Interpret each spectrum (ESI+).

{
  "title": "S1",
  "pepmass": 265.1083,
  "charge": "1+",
  "peakList": [[83.087, 7, "C6H11+ loss of C8H6O5"], [119.084, 6, "C9H11+ loss of C5H6O5"], [125.100, 5], [128.067, 5], [139.113, 6], [145.067, 15], [146.069, 6], [147.091, 6], [160.038, 6], [163.112, 8, "C11H15O+ loss of C3H2O4"], [173.059, 65, "C11H9O2+ loss of C3H8O3"], [174.066, 13], [185.061, 6, "C12H9O2+ loss of C2H8O3"], [185.123, 6], [189.114, 8], [190.062, 27], [191.067, 10], [192.123, 6], [202.063, 9], [202.131, 5], [203.072, 21, "C12H11O3+ loss of C2H6O2"], [205.087, 100, "C12H13O3+ loss of C2H4O2"], [206.091, 11], [209.121, 7], [211.073, 6, "C14H11O2+ loss of 3 H2O"], [217.086, 40, "C13H13O3+ loss of CH4O2"], [219.106, 6], [223.097, 8, "C12H15O4+ loss of C2H2O"], [227.130, 7], [228.135, 8], [231.140, 6], [235.095, 13, "C13H15O4+ loss of CH2O"], [246.143, 10], [247.097, 16, "C14H15O4+ loss of H2O"], [249.139, 5], [265.108, 13, "precursor"]]
}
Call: The ion is C14H17O5+. RT 3.1 min.
Ranked candidates for C14H16O5 [M+H]+: COC(=O)C=CC=Cc1cc(OC)c(O)c(OC)c1: 0.13; not listed: 0.87

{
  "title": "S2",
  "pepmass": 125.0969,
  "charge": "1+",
  "peakList": [[97.100, 24, "C7H13+ loss of CO"], [98.102, 12], [102.968, 11], [107.086, 22, "C8H11+ loss of H2O"], [107.870, 10], [125.097, 100, "precursor"]]
}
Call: The ion is C8H13O+. RT 3.2 min.
Ranked candidates for C8H12O [M+H]+: 3,4,5-trimethyl-2-cyclopenten-1-one, CC1=CC(=O)C(C)C1C: 0.07; 3,4,4-Trimethyl-2-cyclopenten-1-one, CC1=CC(=O)CC1(C)C: 0.06; 2,3,4-trimethylcyclopent-2-en-1-one, CC1=C(C)C(C)CC1=O: 0.03; not listed: 0.84

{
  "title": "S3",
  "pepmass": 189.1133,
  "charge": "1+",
  "peakList": [[84.088, 7], [93.070, 7, "C7H9+ loss of C2H8O4"], [97.025, 8], [97.100, 18, "C7H13+ loss of C2H4O4"], [97.991, 5], [98.110, 6], [99.081, 14, "C6H11O+ loss of C3H6O3"], [101.021, 7], [101.063, 7], [105.020, 7], [105.065, 8], [106.907, 15], [107.086, 10, "C8H11+ loss of CH6O4"], [117.073, 7], [123.079, 7, "C8H11O+ loss of CH6O3"], [125.047, 6], [125.097, 29, "C8H13O+ loss of CH2O2 + H2O"], [125.127, 8], [126.098, 6], [130.023, 8], [131.080, 8], [143.106, 17, "C8H15O2+ loss of CH2O2"], [144.991, 7], [147.074, 5], [147.102, 7, "C7H15O3+ loss of C2H2O"], [149.067, 5], [157.023, 6], [163.104, 5], [165.121, 7], [166.980, 6], [170.119, 8], [171.101, 85, "C9H15O3+ loss of H2O"], [172.104, 25], [173.112, 5], [184.101, 6], [189.113, 100, "precursor"]]
}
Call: The ion is C9H17O4+. RT 3.3 min.
Ranked candidates for C9H16O4 [M+H]+: Azelaic acid, O=C(O)CCCCCCCC(=O)O: 0.24; not listed: 0.76

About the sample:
Sample origin: Homo sapiens
Acquired on: maXis
Time: 4 months after first collection (Time2)
Extract: ethanol-water (1:1)
Material: phone surface swab
Method: maXis Impact, ESI positive
Data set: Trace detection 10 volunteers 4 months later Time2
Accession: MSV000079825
